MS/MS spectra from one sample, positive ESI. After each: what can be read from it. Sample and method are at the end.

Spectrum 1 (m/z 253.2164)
strong (>30%): 217.196 [C16H25+ loss of 2 H2O] 235.205 [C16H27O+ loss of H2O] 253.217 [C16H29O2+ (precursor)]
medium (5-30%): 95.086 [C7H11+] 97.102 101.061 109.102 [C8H13+] 111.114 126.133 133.100 [C10H13+] 137.134 171.136 175.146 179.143 [C12H19O+ loss of C4H10O] 193.162 193.192 218.192 236.213
Assignment: Composition C16H29O2+; not identified further. Estimated probability 0.99. Retention 405 s.

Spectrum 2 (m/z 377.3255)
strong (>30%): 195.123 [C8H19O5+] 377.325 [C21H45O5+ (precursor)]
medium (5-30%): 89.061 111.113 133.088 177.114 271.265
weak (<5%): 81.066 107.069 [C4H11O3+] 123.082 127.151 177.139 220.138 265.180 272.268 333.293 375.290 375.362
Assignment: C21H45O5+; most likely C21H44O5 as [M+H]+. No structure assigned. Likely class: Organooxygen compounds. Estimated probability 0.96. Retention 425 s.
Structure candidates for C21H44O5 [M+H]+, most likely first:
  2-[2-[2-(2-tridecoxyethoxy)ethoxy]ethoxy]ethanol, CCCCCCCCCCCCCOCCOCCOCCOCCO 38%
  2-[2-[2-(2-tridecan-5-yloxyethoxy)ethoxy]ethoxy]ethanol, CCCCCCCCC(CCCC)OCCOCCOCCOCCO 4%
  2-[2-[2-(2-tridecan-6-yloxyethoxy)ethoxy]ethoxy]ethanol, CCCCCCCC(CCCCC)OCCOCCOCCOCCO 4%
  1-[2-[2-[2-(2-pentoxyethoxy)ethoxy]ethoxy]ethoxy]octane, CCCCCCCCOCCOCCOCCOCCOCCCCC 4%
  2-[2-[2-(2-tridecan-7-yloxyethoxy)ethoxy]ethoxy]ethanol, CCCCCCC(CCCCCC)OCCOCCOCCOCCO 4%
  something else 46%

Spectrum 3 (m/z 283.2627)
strong (>30%): 233.226 [C17H29+ loss of CH6O2] 237.220 [C16H29O+ loss of C2H6O] 251.238 [C17H31O+ loss of CH4O] 283.261 [C18H35O2+ (precursor)]
medium (5-30%): 95.086 [C7H11+] 97.102 [C7H13+] 109.102 [C8H13+] 135.115 [C10H15+] 157.126 161.133 163.158 177.163 198.165 219.216 221.225 [C16H29+ loss of C2H6O2] 236.176 243.231 [C15H31O2+ loss of C3H4] 244.233
Assignment: Composition C18H35O2+; not identified further. Estimated probability 0.98. Retention 428 s.

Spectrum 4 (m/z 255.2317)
strong (>30%): 219.210 [C16H27+ loss of 2 H2O] 237.221 [C16H29O+ loss of H2O] 255.231 [C16H31O2+ (precursor)]
medium (5-30%): 95.086 [C7H11+] 97.101 [C7H13+] 115.075 [C6H11O2+] 121.101 [C9H13+] 129.092 [C7H13O2+] 139.112 [C9H15O+] 143.106 [C8H15O2+] 149.132 163.148 167.144 [C11H19O+ loss of C5H12O] 181.160 [C12H21O+ loss of C4H10O] 185.153 [C11H21O2+ loss of C5H10] 199.169 [C12H23O2+ loss of C4H8] 220.214 238.225
Assignment: Composition C16H31O2+; not identified further. Estimated probability 1.00. Retention 430 s.

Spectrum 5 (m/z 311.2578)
strong (>30%): 279.232 [C18H31O2+ loss of CH4O] 311.257 [C19H35O3+ (precursor)]
medium (5-30%): 99.080 [C6H11O+] 109.100 [C8H13+] 113.095 [C7H13O+] 135.117 [C10H15+] 147.114 149.130 165.132 223.164 243.214 261.222 [C18H29O+ loss of CH6O2] 263.232 265.216 [C17H29O2+ loss of C2H6O] 280.240 293.277
weak (<5%): 175.145 309.277
Assignment: Composition C19H35O3+; not identified further. Likely class: Fatty Acyls. Estimated probability 1.00. Retention 435 s.

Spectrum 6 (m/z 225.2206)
strong (>30%): 95.085 [C7H11+] 97.101 [C7H13+] 109.102 [C8H13+] 111.118 [C8H15+] 123.117 [C9H15+] 207.209 [C15H27+ loss of H2O] 225.219 [C15H29O+ (precursor)]
medium (5-30%): 81.068 83.079 96.093 99.081 [C6H11O+] 125.134 137.132 [C10H17+ loss of C5H12O] 143.142 [C9H19O+ loss of C6H10] 151.150 165.166 208.214
weak (<5%): 93.069 [C7H9+]
Assignment: Composition C15H29O+; not identified further. Estimated probability 1.00. Retention 436 s.

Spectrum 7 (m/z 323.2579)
strong (>30%): 277.214 [C18H29O2+ loss of C2H6O] 323.256 [C20H35O3+ (precursor)]
medium (5-30%): 91.055 [C7H7+] 97.100 [C7H13+] 99.079 [C6H11O+] 123.119 125.092 151.112 [C10H15O+] 163.109 167.105 [C10H15O2+] 175.147 [C13H19+] 217.148 225.224 259.200 263.233 278.214 289.296 321.240
Assignment: Composition C20H35O3+; not identified further. Likely class: Fatty Acyls. Estimated probability 0.96. Retention 439 s.

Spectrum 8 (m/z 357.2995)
strong (>30%): 265.251 [C18H33O+ loss of C3H8O3] 339.288 [C21H39O3+ loss of H2O]
medium (5-30%): 95.083 109.101 [C8H13+] 121.098 135.116 [C10H15+] 247.242 [C18H31+] 248.242 266.254 283.262 [C18H35O2+ loss of C3H6O2] 340.289 355.259 357.301 [C21H41O4+ (precursor)]
weak (<5%): 111.118 163.148 [C12H19+] 165.162 177.165
Assignment: C21H41O4+; most likely C21H40O4 as [M+H]+. No structure assigned. Likely class: Glycerolipids. Estimated probability 0.97. Retention 442 s.

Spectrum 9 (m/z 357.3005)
strong (>30%): 247.243 [C18H31+] 265.254 [C18H33O+ loss of C3H8O3] 339.290 [C21H39O3+ loss of H2O]
medium (5-30%): 97.102 [C7H13+] 118.087 121.102 135.121 165.166 266.260 283.266 357.302 [C21H41O4+ (precursor)]
weak (<5%): 95.086 [C7H11+] 99.118 [C7H15+] 109.101 [C8H13+] 338.306
Assignment: C21H41O4+; most likely C21H40O4 as [M+H]+. No structure assigned. Likely class: Glycerolipids. Estimated probability 0.93. Retention 444 s.

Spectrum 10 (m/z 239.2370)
strong (>30%): 85.100 [C6H13+] 95.085 [C7H11+] 109.101 [C8H13+] 239.236 [C16H31O+ (precursor)]
medium (5-30%): 81.071 [C6H9+] 82.073 83.087 97.100 [C7H13+] 98.106 99.116 [C7H15+] 100.120 111.116 [C8H15+] 113.131 [C8H17+] 123.116 [C9H15+] 124.125 125.134 [C9H17+] 137.132 [C10H17+] 221.224
Assignment: Composition C16H31O+; not identified further. Likely class: Fatty Acyls. Estimated probability 1.00. Retention 459 s.

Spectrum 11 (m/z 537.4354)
strong (>30%): 133.086 177.115 327.201 [C14H31O8+] 537.437 [C29H61O8+ (precursor)]
medium (5-30%): 89.059 117.092 [C6H13O2+] 221.144 239.146 255.269 [C17H35O+] 279.229 283.180 299.294 [C19H39O2+] 309.190 [C14H29O7+] 328.206 343.321 [C21H43O3+] 535.356
weak (<5%): 211.243 [C15H31+] 222.142
Assignment: C29H61O8+; most likely C29H60O8 as [M+H]+. No structure assigned. Likely class: Organooxygen compounds. Estimated probability 0.94. Retention 460 s.
Structure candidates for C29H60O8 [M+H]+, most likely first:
  CCCCCCCCCCCCCCCOCCOCCOCCOCCOCCOCCOCCO 29%
  something else 71%

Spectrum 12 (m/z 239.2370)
strong (>30%): 85.101 [C6H13+] 95.086 [C7H11+] 239.235 [C16H31O+ (precursor)]
medium (5-30%): 83.086 [C6H11+] 93.072 96.089 97.101 [C7H13+] 109.101 [C8H13+] 111.114 113.134 123.117 [C9H15+] 124.122 137.133 [C10H17+] 151.148 [C11H19+ loss of C5H12O] 221.226 [C16H29+ loss of H2O]
weak (<5%): 100.119 221.157
Assignment: Composition C16H31O+; not identified further. Likely class: Fatty Acyls. Estimated probability 1.00. Retention 461 s.

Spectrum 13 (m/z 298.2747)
strong (>30%): 239.238 [C16H31O+ loss of C2H5NO] 257.246 [C16H33O2+ loss of C2H3N]
medium (5-30%): 109.099 240.239 258.252 275.257
weak (<5%): 221.223
Assignment: Composition C18H36NO2+; not identified further. Estimated probability 0.95. Retention 461 s.

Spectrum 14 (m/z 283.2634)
strong (>30%): 247.242 [C18H31+ loss of 2 H2O] 265.252 [C18H33O+ loss of H2O] 283.262 [C18H35O2+ (precursor)]
medium (5-30%): 97.102 111.117 [C8H15+] 125.096 [C8H13O+] 135.117 [C10H15+] 139.112 [C9H15O+] 153.127 [C10H17O+] 163.149 167.141 171.138 [C10H19O2+] 181.160 [C12H21O+] 195.173 [C13H23O+ loss of C5H12O] 199.168 [C12H23O2+ loss of C6H12] 213.186 [C13H25O2+ loss of C5H10] 248.244 266.255
Assignment: Composition C18H35O2+; not identified further. Estimated probability 1.00. Retention 465 s.

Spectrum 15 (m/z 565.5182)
strong (>30%): 265.253 [C18H33O+] 283.263 [C18H35O2+]
medium (5-30%): 95.086 [C7H11+] 121.103 135.118 163.148 [C12H19+] 167.147 177.166 185.154 [C11H21O2+] 199.171 227.204 247.243 [C18H31+] 266.258 284.270 529.498 [C36H65O2+ loss of 2 H2O] 547.506 [C36H67O3+ loss of H2O]
weak (<5%): 109.102 [C8H13+] 248.247
Assignment: Composition C36H69O4+; not identified further. Likely class: Fatty Acyls. Estimated probability 1.00. Retention 468 s.

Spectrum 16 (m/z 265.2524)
strong (>30%): 247.244 [C18H31+ loss of H2O] 265.252 [C18H33O+ (precursor)]
medium (5-30%): 109.100 135.118 [C10H15+] 165.168 235.203
weak (<5%): 95.087 97.104 99.081 [C6H11O+] 107.084 111.076 121.089 137.128 155.144 163.138 228.174 248.239 249.158
Assignment: Composition C18H33O+; not identified further. Possibly formed in the source. Estimated probability 0.99. Retention 469 s.

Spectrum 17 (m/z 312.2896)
strong (>30%): 271.262 [C17H35O2+ loss of C2H3N]
medium (5-30%): 95.083 97.100 111.114 235.240 [C17H31+ loss of C2H7NO2] 253.252 [C17H33O+ loss of C2H5NO] 272.262 289.273
weak (<5%): 137.131 [C10H17+] 310.309
Assignment: Composition C19H38NO2+; not identified further. Estimated probability 0.97. Retention 471 s.

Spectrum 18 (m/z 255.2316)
strong (>30%): 209.189 [C14H25O+ loss of C2H6O] 255.232 [C16H31O2+ (precursor)]
medium (5-30%): 95.086 [C7H11+] 97.065 [C6H9O+] 97.101 [C7H13+] 107.085 [C8H11+] 109.101 [C8H13+] 111.116 [C8H15+] 121.099 123.118 [C9H15+] 125.134 135.112 149.134 191.180 [C14H23+ loss of C2H8O2] 192.182 205.197 223.207 [C15H27O+ loss of CH4O] 224.208
Assignment: Composition C16H31O2+; not identified further. Likely class: Fatty Acyls. Estimated probability 1.00. Retention 471 s.

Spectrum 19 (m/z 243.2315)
strong (>30%): 243.232 [C15H31O2+ (precursor)]
medium (5-30%): 95.086 [C7H11+] 103.080 109.096 115.072 135.055 215.200 [C13H27O2+ loss of C2H4]
weak (<5%): 235.975
Assignment: C15H31O2+; most likely C15H30O2 as [M+H]+. No structure assigned. Estimated probability 0.96. Retention 477 s.
Structure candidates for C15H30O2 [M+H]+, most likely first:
  Methyl tetradecanoate, CCCCCCCCCCCCCC(=O)OC 44%
  Ethyl tridecanoate, CCCCCCCCCCCCC(=O)OCC 9%
  something else 47%

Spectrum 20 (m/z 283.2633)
strong (>30%): 237.222 [C16H29O+ loss of C2H6O] 251.237 [C17H31O+ loss of CH4O] 283.264 [C18H35O2+ (precursor)]
medium (5-30%): 97.066 97.103 111.119 112.120 123.118 135.119 137.130 149.129 177.166 181.166 213.184 [C13H25O2+ loss of C5H10] 219.212 [C16H27+ loss of C2H8O2] 220.210 233.225 [C17H29+ loss of CH6O2] 234.228
Assignment: Composition C18H35O2+; not identified further. Likely class: Fatty Acyls. Estimated probability 0.99. Retention 501 s.

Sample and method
Organism or sample type: Homo sapiens
Instrument: maXis
Preparation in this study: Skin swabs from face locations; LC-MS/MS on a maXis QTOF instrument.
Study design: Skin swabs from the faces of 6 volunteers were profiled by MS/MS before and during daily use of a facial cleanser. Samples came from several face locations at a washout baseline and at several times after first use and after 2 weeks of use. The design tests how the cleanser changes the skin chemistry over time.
Time: day 14, 0 hours after use
Material: facial skin swab
Treatment: Colgate facial cleanser
Dataset: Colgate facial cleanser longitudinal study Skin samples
Keywords: Facial cleanser, skin, temporal
